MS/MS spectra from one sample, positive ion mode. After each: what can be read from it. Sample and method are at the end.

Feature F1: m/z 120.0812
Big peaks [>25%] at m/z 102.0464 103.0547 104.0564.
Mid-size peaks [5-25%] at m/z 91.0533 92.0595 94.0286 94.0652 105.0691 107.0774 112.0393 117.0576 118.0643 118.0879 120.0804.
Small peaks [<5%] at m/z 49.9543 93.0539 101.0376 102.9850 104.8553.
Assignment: Ion formula C8H10N+; adduct and structure open. Possibly formed in the source. Estimated probability 1.00. RT 32 s.
Assigned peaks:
120.0804 C8H10N+ precursor
103.0547 C8H7+ loss of NH3
94.0652 C6H8N+ loss of C2H2
91.0533 C7H7+ loss of CH3N

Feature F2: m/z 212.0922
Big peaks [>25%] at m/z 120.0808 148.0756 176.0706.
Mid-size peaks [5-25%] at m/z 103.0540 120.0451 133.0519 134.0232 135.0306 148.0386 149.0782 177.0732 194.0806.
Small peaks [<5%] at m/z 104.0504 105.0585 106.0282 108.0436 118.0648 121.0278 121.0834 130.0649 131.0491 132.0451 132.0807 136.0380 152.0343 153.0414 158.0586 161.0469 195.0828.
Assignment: Ion formula C10H14NO4+; adduct and structure open. Estimated probability 1.00. RT 34 s.
Assigned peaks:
194.0806 C10H12NO3+ loss of H2O
176.0706 C10H10NO2+ loss of 2 H2O
148.0756 C9H10NO+ loss of CH2O2 + H2O
148.0386 C8H6NO2+ loss of C2H8O2
134.0232 C7H4NO2+ loss of C3H10O2
132.0807 C9H10N+ loss of CH4O4
130.0649 C9H8N+ loss of CH6O4
120.0808 C8H10N+ loss of C2H4O4
120.0451 C7H6NO+ loss of C3H8O3
108.0436 C6H6NO+ loss of C4H8O3
103.0540 C8H7+ loss of C2H7NO4

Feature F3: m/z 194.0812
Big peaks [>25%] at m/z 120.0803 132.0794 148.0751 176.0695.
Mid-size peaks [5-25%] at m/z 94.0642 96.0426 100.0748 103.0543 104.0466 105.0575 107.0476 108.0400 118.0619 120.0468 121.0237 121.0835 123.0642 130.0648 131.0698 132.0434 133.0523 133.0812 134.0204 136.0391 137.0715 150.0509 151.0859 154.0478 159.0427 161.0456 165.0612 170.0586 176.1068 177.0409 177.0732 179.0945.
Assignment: C10H12NO3+; most likely C10H11NO3 as [M+H]+. No structure assigned. Estimated probability 0.82. RT 34 s.
Structure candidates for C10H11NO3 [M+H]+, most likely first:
Cn1ccc2c(c1=O)C(=O)OC2(C)C (8%)
prop-2-enyl 5-amino-2-hydroxybenzoate, C=CCOC(=O)c1cc(N)ccc1O (4%)
something else (88%)
Assigned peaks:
176.0695 C10H10NO2+ loss of H2O
159.0427 C10H7O2+ loss of H2O + NH3
154.0478 C7H8NO3+ loss of C3H4
148.0751 C9H10NO+ loss of CH2O2
136.0391 C7H6NO2+ loss of C3H6O
132.0794 C9H10N+ loss of CH2O3
132.0434 C8H6NO+ loss of C2H6O2
130.0648 C9H8N+ loss of CH2O2 + H2O
120.0803 C8H10N+ loss of C2H2O3
107.0476 C7H7O+ loss of C3H5NO2
103.0543 C8H7+ loss of C2H5NO3
96.0426 C5H6NO+ loss of C5H6O2
94.0642 C6H8N+ loss of C4H4O3

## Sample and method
Listed for the study as a whole: Homo sapiens, Rattus norvegicus
Instrument: maXis
Preparation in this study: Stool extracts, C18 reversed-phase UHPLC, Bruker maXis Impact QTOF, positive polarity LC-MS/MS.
Material: stool
Method: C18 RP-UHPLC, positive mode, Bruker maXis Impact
Study: Global Stool Dataset - C18-LC-MS/MS Positive polarity
